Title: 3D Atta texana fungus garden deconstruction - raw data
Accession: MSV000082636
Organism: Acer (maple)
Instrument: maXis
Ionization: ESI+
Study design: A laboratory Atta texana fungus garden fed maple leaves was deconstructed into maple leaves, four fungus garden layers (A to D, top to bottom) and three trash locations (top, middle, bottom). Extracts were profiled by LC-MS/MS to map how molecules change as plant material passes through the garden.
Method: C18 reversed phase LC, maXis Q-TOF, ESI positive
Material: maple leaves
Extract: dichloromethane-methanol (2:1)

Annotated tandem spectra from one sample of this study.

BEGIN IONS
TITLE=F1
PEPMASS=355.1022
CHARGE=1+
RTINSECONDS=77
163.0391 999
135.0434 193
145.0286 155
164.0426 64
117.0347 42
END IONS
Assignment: C16H18O9, seen as [M+H]+. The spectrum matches Chlorogenic Acid, O=C(C=Cc1ccc(O)c(O)c1)OC1CC(O)(C(=O)O)CC(O)C1O (MSI level 2). Alternative with the same formula: Cryptochlorogenic acid (O=C(C=Cc1ccc(O)c(O)c1)OC1C(O)CC(O)(C(=O)O)CC1O). Class: Organic oxygen compounds / Organooxygen compounds.
Peak assignments: 163.0391 = C9H7O3+; 145.0286 = C9H5O2+; 135.0434 = C8H7O2+

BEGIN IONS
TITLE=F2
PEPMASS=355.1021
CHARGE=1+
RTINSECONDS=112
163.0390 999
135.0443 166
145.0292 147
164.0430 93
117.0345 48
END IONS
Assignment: Level 2: Chlorogenic Acid | C16H18O9 | [M+H]+ | O=C(C=Cc1ccc(O)c(O)c1)OC1CC(O)(C(=O)O)CC(O)C1O Alternative with the same formula: Cryptochlorogenic acid (O=C(C=Cc1ccc(O)c(O)c1)OC1C(O)CC(O)(C(=O)O)CC1O). Compound class: Organic oxygen compounds / Organooxygen compounds.
Peak assignments: 163.0390 = C9H7O3+; 145.0292 = C9H5O2+; 135.0443 = C8H7O2+; 117.0345 = C8H5O+

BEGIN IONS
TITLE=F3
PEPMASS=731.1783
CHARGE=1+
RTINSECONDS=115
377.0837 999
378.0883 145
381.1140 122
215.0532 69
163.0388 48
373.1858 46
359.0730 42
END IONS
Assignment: The ion is C32H36NaO18+. Likely class: Organooxygen compounds.
Peak assignments: 377.0837 = C16H18NaO9+; 373.1858 = C18H29O8+; 359.0730 = C16H16NaO8+; 215.0532 = C7H12NaO6+; 163.0388 = C9H7O3+

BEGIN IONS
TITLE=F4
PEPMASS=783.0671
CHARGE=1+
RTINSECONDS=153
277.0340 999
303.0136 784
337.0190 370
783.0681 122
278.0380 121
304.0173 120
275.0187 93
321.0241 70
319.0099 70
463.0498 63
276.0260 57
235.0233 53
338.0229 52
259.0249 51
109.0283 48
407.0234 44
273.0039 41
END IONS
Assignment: C34H23O22+; most likely C34H22O22 as [M+H]+. No structure assigned. Likely class: Tannins.
Peak assignments: 783.0681 = C34H23O22+ precursor; 463.0498 = C20H15O13+; 407.0234 = C17H11O12+; 337.0190 = C14H9O10+; 321.0241 = C14H9O9+; 277.0340 = C13H9O7+; 275.0187 = C13H7O7+; 259.0249 = C13H7O6+; 235.0233 = C11H7O6+; 109.0283 = C6H5O2+

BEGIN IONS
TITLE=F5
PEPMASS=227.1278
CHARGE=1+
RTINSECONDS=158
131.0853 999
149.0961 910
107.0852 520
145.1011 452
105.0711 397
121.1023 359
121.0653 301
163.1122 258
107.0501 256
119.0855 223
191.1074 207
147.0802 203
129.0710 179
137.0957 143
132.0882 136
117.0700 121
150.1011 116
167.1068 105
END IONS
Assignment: [M+H]+ of C12H18O4. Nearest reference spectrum 12-hydroxyjasmonic acid, C1(CC=CCCO)C(=O)CCC1CC(=O)O; the fit is partial, so an isomer is as likely. Class: Lipids and lipid-like molecules / Fatty Acyls.
Peak assignments: 191.1074 = C12H15O2+; 167.1068 = C10H15O2+; 163.1122 = C11H15O+; 149.0961 = C10H13O+; 147.0802 = C10H11O+; 145.1011 = C11H13+; 137.0957 = C9H13O+; 131.0853 = C10H11+; 129.0710 = C10H9+; 121.1023 = C9H13+; 121.0653 = C8H9O+; 119.0855 = C9H11+; 117.0700 = C9H9+; 107.0852 = C8H11+; 107.0501 = C7H7O+

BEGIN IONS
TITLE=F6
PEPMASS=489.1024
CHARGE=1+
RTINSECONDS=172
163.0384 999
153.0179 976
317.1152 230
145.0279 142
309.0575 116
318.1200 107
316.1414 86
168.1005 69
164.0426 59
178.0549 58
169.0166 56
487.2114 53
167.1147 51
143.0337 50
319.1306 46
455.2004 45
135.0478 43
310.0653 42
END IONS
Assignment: The ion is C23H21O12+. This ion alone may not settle the call.
Peak assignments: 163.0384 = C9H7O3+; 153.0179 = C7H5O4+; 145.0279 = C9H5O2+; 143.0337 = C6H7O4+

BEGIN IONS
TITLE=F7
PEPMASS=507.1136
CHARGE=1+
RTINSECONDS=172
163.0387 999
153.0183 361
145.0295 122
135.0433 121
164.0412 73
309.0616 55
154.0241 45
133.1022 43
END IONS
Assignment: C23H23O13+; most likely C23H22O13 as [M+H]+. No structure assigned.
Possible structures for C23H22O13 [M+H]+ (probability): 4-Galloylchlorogenic acid, O=C(C=Cc1ccc(O)c(O)c1)OC1CC(O)(C(=O)O)CC(O)C1OC(=O)c1cc(O)c(O)c(O)c1, p=14%; O=C(C=Cc1ccc(O)c(O)c1)OC1CCC(O)(C(=O)O)C(O)C1OC(=O)c1cc(O)c(O)c(O)c1, p=4%; O=C(C=Cc1ccc(O)c(O)c1)OC1CC(O)(C(=O)O)CC(OC(=O)c2cc(O)c(O)c(O)c2)C1O (in silico), p=4%; O=C(C=Cc1ccc(O)c(O)c1)OC1C(O)CC(O)(C(=O)O)CC1OC(=O)c1cc(O)c(O)c(O)c1 (in silico), p=4%; other, p=74%
Peak assignments: 309.0616 = C14H13O8+; 163.0387 = C9H7O3+; 153.0183 = C7H5O4+; 145.0295 = C9H5O2+; 135.0433 = C8H7O2+; 133.1022 = C10H13+

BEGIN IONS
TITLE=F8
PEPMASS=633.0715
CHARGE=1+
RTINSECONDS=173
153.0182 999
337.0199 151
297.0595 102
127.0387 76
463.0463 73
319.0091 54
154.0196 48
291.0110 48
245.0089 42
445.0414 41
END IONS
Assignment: The ion is C27H21O18+. Likely class: Tannins.
Peak assignments: 445.0414 = C20H13O12+; 337.0199 = C14H9O10+; 297.0595 = C13H13O8+; 153.0182 = C7H5O4+; 127.0387 = C6H7O3+

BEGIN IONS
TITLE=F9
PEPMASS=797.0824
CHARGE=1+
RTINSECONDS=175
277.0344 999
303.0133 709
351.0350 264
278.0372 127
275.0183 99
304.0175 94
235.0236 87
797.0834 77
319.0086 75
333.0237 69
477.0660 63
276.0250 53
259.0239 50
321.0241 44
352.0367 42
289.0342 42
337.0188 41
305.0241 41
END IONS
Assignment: The ion is C35H25O22+.
Peak assignments: 797.0834 = C35H25O22+ precursor; 477.0660 = C21H17O13+; 351.0350 = C15H11O10+; 337.0188 = C14H9O10+; 333.0237 = C15H9O9+; 321.0241 = C14H9O9+; 289.0342 = C14H9O7+; 277.0344 = C13H9O7+; 275.0183 = C13H7O7+; 259.0239 = C13H7O6+; 235.0236 = C11H7O6+

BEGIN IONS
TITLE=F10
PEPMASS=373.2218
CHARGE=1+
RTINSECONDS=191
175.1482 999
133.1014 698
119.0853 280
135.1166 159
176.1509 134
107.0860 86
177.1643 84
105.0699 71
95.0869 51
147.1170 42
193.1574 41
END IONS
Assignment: C19H33O7+; most likely C19H32O7 as [M+H]+. No structure assigned.
Peak assignments: 177.1643 = C13H21+; 175.1482 = C13H19+; 147.1170 = C11H15+; 135.1166 = C10H15+; 133.1014 = C10H13+; 119.0853 = C9H11+; 107.0860 = C8H11+; 105.0699 = C8H9+

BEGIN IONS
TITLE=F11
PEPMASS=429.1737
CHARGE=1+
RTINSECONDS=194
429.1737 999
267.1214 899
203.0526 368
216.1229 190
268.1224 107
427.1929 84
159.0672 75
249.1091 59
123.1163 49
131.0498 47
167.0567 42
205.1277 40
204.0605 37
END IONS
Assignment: C18H30NaO10+; most likely C18H30O10 as [M+Na]+. No structure assigned.
Peak assignments: 429.1737 = C18H30NaO10+ precursor; 267.1214 = C12H20NaO5+; 249.1091 = C12H18NaO4+; 203.0526 = C6H12NaO6+; 131.0498 = C9H7O+; 123.1163 = C9H15+

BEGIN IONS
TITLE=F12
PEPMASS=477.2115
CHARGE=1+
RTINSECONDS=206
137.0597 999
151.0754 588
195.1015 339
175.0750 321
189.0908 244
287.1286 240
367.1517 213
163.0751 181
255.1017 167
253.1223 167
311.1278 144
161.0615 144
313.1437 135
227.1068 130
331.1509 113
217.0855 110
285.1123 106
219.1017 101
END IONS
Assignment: C25H33O9+; most likely C25H32O9 as [M+H]+. No structure assigned.
Peak assignments: 313.1437 = C19H21O4+; 311.1278 = C19H19O4+; 287.1286 = C17H19O4+; 285.1123 = C17H17O4+; 255.1017 = C16H15O3+; 253.1223 = C17H17O2+; 227.1068 = C15H15O2+; 219.1017 = C13H15O3+; 217.0855 = C13H13O3+; 195.1015 = C11H15O3+; 189.0908 = C12H13O2+; 175.0750 = C11H11O2+; 163.0751 = C10H11O2+; 151.0754 = C9H11O2+; 137.0597 = C8H9O2+

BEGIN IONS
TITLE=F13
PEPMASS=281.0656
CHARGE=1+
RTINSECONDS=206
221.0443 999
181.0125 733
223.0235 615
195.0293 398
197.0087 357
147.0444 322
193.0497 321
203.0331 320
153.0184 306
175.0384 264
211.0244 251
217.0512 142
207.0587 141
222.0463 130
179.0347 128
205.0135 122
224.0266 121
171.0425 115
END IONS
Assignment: C13H13O7+; most likely C13H12O7 as [M+H]+. No structure assigned.
Peak assignments: 223.0235 = C10H7O6+; 221.0443 = C11H9O5+; 211.0244 = C9H7O6+; 203.0331 = C11H7O4+; 197.0087 = C8H5O6+; 195.0293 = C9H7O5+; 193.0497 = C10H9O4+; 181.0125 = C8H5O5+; 179.0347 = C9H7O4+; 175.0384 = C10H7O3+; 153.0184 = C7H5O4+; 147.0444 = C9H7O2+

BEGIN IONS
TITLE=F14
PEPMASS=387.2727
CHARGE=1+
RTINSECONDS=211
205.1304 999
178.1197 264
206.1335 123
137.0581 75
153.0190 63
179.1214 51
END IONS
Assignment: The ion is C20H36N4NaO2+.
Peak assignments: 205.1304 = C10H18N2NaO+; 178.1197 = C9H17NNaO+; 137.0581 = C6H10NaO2+

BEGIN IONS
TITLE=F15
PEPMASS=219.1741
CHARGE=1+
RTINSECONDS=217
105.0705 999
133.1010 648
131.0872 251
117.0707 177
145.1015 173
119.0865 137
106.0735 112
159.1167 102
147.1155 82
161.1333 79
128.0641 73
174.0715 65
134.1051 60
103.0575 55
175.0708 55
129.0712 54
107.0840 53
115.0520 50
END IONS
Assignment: The ion is C15H23O+.
Peak assignments: 161.1333 = C12H17+; 159.1167 = C12H15+; 145.1015 = C11H13+; 133.1010 = C10H13+; 119.0865 = C9H11+; 117.0707 = C9H9+; 105.0705 = C8H9+

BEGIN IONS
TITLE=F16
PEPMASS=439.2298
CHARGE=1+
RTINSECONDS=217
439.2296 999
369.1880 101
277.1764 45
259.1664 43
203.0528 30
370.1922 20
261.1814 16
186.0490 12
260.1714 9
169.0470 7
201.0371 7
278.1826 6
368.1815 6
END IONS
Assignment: C21H36NaO8+; most likely C21H36O8 as [M+Na]+. No structure assigned. Likely class: Prenol lipids.
Peak assignments: 439.2296 = C21H36NaO8+ precursor; 369.1880 = C17H30NaO7+; 277.1764 = C15H26NaO3+; 259.1664 = C15H24NaO2+; 203.0528 = C6H12NaO6+; 201.0371 = C6H10NaO6+; 169.0470 = C6H10NaO4+

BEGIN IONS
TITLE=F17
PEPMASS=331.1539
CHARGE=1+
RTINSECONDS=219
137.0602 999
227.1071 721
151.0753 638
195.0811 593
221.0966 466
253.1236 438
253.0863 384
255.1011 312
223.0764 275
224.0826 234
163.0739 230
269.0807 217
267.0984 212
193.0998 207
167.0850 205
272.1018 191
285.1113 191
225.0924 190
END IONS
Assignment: The ion is C19H23O5+.
Peak assignments: 285.1113 = C17H17O4+; 269.0807 = C16H13O4+; 255.1011 = C16H15O3+; 253.1236 = C17H17O2+; 253.0863 = C16H13O3+; 227.1071 = C15H15O2+; 225.0924 = C15H13O2+; 224.0826 = C15H12O2+•; 221.0966 = C16H13O+; 195.0811 = C14H11O+; 167.0850 = C13H11+; 151.0753 = C9H11O2+; 137.0602 = C8H9O2+

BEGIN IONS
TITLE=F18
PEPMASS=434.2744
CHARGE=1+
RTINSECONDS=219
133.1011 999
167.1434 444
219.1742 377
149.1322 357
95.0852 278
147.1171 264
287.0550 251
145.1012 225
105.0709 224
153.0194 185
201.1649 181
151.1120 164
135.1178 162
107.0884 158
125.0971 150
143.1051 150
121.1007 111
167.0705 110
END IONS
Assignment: C21H40NO8+; most likely C21H36O8 as [M+NH4]+. No structure assigned.
Peak assignments: 219.1742 = C15H23O+; 201.1649 = C15H21+; 167.1434 = C11H19O+; 167.0705 = C9H11O3+; 153.0194 = C7H5O4+; 151.1120 = C10H15O+; 149.1322 = C11H17+; 147.1171 = C11H15+; 145.1012 = C11H13+; 135.1178 = C10H15+; 133.1011 = C10H13+; 125.0971 = C8H13O+; 121.1007 = C9H13+; 105.0709 = C8H9+; 95.0852 = C7H11+

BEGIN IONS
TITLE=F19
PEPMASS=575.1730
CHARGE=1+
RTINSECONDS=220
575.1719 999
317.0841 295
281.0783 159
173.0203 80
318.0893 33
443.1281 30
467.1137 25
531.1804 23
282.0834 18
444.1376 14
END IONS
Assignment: C26H32NaO13+; most likely C26H32O13 as [M+Na]+. No structure assigned.
Peak assignments: 575.1719 = C26H32NaO13+ precursor; 317.0841 = C11H18NaO9+; 281.0783 = C15H14NaO4+; 173.0203 = C8H6NaO3+

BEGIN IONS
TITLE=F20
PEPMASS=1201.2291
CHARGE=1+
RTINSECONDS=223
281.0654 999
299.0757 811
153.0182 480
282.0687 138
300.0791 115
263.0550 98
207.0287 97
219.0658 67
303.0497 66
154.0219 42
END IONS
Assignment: The ion is C56H49O30+. Likely class: Flavonoids.
Possible structures for C28H24O15 [2M+H]+ (probability): 2''-O-Galloylquercitrin, CC1OC(Oc2c(-c3ccc(O)c(O)c3)oc3cc(O)cc(O)c3c2=O)C(OC(=O)c2cc(O)c(O)c(O)c2)C(O)C1O, p=30%; other, p=70%
Peak assignments: 303.0497 = C15H11O7+; 299.0757 = C13H15O8+; 281.0654 = C13H13O7+; 263.0550 = C13H11O6+; 219.0658 = C12H11O4+; 207.0287 = C10H7O5+; 153.0182 = C7H5O4+

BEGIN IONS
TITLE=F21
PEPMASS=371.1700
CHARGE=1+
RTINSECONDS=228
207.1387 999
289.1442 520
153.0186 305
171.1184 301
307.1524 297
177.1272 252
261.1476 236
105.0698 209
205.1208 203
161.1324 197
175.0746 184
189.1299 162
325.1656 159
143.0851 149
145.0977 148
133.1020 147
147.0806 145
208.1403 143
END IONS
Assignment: The ion is C18H27O8+.
Peak assignments: 325.1656 = C17H25O6+; 289.1442 = C17H21O4+; 261.1476 = C16H21O3+; 207.1387 = C13H19O2+; 177.1272 = C12H17O+; 175.0746 = C11H11O2+; 161.1324 = C12H17+; 153.0186 = C7H5O4+; 147.0806 = C10H11O+; 143.0851 = C11H11+; 133.1020 = C10H13+; 105.0698 = C8H9+

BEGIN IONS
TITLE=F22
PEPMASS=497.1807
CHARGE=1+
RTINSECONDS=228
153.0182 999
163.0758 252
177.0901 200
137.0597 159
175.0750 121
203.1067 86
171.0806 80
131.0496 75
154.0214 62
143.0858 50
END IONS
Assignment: The ion is C27H29O9+.
Peak assignments: 203.1067 = C13H15O2+; 175.0750 = C11H11O2+; 171.0806 = C12H11O+; 163.0758 = C10H11O2+; 153.0182 = C7H5O4+; 143.0858 = C11H11+; 137.0597 = C8H9O2+; 131.0496 = C9H7O+

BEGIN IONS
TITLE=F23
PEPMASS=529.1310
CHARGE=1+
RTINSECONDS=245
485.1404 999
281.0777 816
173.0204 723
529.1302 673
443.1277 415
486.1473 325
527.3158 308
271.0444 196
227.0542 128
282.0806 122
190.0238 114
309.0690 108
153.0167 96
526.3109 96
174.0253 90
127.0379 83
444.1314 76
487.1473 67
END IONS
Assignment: C24H26NaO12+; most likely C24H26O12 as [M+Na]+. No structure assigned.
Peak assignments: 529.1302 = C24H26NaO12+ precursor; 485.1404 = C23H26NaO10+; 281.0777 = C15H14NaO4+; 271.0444 = C11H11O8+; 227.0542 = C10H11O6+; 190.0238 = C8H7NaO4+•; 173.0204 = C8H6NaO3+; 153.0167 = C5H6NaO4+

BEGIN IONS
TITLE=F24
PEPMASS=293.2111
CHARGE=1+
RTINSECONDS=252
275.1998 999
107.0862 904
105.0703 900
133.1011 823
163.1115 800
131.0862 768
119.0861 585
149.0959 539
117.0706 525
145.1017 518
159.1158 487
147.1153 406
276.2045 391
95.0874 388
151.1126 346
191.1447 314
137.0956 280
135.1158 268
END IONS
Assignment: The ion is C18H29O3+.
Peak assignments: 275.1998 = C18H27O2+; 163.1115 = C11H15O+; 151.1126 = C10H15O+; 149.0959 = C10H13O+; 145.1017 = C11H13+; 137.0956 = C9H13O+; 133.1011 = C10H13+; 131.0862 = C10H11+; 119.0861 = C9H11+; 117.0706 = C9H9+; 107.0862 = C8H11+; 105.0703 = C8H9+

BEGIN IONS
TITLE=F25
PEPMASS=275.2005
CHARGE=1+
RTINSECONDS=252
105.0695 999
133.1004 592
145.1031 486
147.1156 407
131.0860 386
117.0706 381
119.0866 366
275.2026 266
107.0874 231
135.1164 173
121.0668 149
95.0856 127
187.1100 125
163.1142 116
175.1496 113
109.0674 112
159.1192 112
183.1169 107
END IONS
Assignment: The ion is C18H27O2+. This ion alone may not settle the call.
Peak assignments: 275.2026 = C18H27O2+ precursor; 135.1164 = C10H15+; 133.1004 = C10H13+; 131.0860 = C10H11+; 119.0866 = C9H11+; 117.0706 = C9H9+; 105.0695 = C8H9+; 95.0856 = C7H11+

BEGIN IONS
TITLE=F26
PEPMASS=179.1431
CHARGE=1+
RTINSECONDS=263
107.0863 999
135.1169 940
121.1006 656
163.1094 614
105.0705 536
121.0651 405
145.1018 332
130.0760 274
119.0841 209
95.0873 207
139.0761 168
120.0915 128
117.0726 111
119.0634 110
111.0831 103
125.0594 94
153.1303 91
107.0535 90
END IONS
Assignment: The ion is C12H19O+.
Possible structures for C12H18O [M+H]+ (probability): Propofol, CC(C)c1cccc(C(C)C)c1O, p=10%; 3-(6,6-dimethyl-2-bicyclo[3.1.1]hept-2-enyl)propanal, CC1(C)C2CC=C(CCC=O)C1C2, p=7%; 1-Adamantyl methyl ketone, CC(=O)C12CC3CC(CC(C3)C1)C2, p=5%; Tricycloekasantal, CC1(CCC=O)C2CC3C(C2)C31C, p=5%; 2-(3-methyl-6-prop-1-en-2-ylcyclohex-2-en-1-yl)acetaldehyde, C=C(C)C1CCC(C)=CC1CC=O, p=4%; other, p=69%
Peak assignments: 145.1018 = C11H13+; 135.1169 = C10H15+; 121.1006 = C9H13+; 121.0651 = C8H9O+; 107.0863 = C8H11+; 105.0705 = C8H9+

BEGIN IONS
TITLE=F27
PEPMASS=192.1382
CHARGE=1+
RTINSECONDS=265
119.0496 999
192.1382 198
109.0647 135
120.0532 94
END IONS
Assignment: The ion is C12H18NO+. Likely class: Benzene and substituted derivatives.
Peak assignments: 192.1382 = C12H18NO+ precursor; 119.0496 = C8H7O+; 109.0647 = C7H9O+

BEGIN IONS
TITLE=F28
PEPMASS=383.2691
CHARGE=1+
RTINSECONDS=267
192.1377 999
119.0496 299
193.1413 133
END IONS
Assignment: The ion is C24H35N2O2+.
Peak assignments: 192.1377 = C12H18NO+; 119.0496 = C8H7O+

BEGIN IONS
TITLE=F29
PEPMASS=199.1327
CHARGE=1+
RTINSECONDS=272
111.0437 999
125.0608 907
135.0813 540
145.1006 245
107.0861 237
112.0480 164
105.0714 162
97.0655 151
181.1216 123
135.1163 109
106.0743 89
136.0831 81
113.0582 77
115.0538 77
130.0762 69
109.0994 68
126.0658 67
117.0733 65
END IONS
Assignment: The ion is C11H19O3+. This ion alone may not settle the call.
Peak assignments: 181.1216 = C11H17O2+; 145.1006 = C11H13+; 135.1163 = C10H15+; 135.0813 = C9H11O+; 125.0608 = C7H9O2+; 115.0538 = C9H7+; 111.0437 = C6H7O2+; 107.0861 = C8H11+; 97.0655 = C6H9O+
